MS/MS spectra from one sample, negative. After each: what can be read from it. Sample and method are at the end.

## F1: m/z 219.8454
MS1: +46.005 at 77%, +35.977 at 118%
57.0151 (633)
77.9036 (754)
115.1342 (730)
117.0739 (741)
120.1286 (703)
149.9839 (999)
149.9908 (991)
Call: No annotation. RT = 5.6 min Collision energy 35.

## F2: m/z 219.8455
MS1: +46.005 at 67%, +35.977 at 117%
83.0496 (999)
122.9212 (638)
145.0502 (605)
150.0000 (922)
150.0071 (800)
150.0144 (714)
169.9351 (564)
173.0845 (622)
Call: Unassigned. RT = 5.5 min Collision energy 35.

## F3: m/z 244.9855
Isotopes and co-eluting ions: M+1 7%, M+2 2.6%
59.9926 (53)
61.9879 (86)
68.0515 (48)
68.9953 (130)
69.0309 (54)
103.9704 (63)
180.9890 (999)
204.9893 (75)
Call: Not annotated. RT = 8.0 min Collision energy 35.

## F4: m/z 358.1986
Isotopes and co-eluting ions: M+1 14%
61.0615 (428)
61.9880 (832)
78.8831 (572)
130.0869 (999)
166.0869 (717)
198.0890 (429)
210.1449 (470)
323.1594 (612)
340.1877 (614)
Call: The ion is C16H28N3O6-. RT = 7.7 min Collision energy 35.
Assigned peaks: 340.1877 C16H26N3O5- (loss of H2O); 210.1449 C7H20N3O4-; 198.0890 C8H12N3O3-; 166.0869 C9H12NO2-; 130.0869 C6H12NO2-

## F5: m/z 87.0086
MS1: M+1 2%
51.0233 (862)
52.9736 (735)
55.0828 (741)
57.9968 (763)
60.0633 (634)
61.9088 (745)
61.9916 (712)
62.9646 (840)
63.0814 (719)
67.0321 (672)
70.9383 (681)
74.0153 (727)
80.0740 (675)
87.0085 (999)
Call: Unassigned. RT = 5.3 min Collision energy 35.

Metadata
Organism or sample type: Vibrio cholerae
Acquired on: Thermo Fusion Orbitrap
Sample: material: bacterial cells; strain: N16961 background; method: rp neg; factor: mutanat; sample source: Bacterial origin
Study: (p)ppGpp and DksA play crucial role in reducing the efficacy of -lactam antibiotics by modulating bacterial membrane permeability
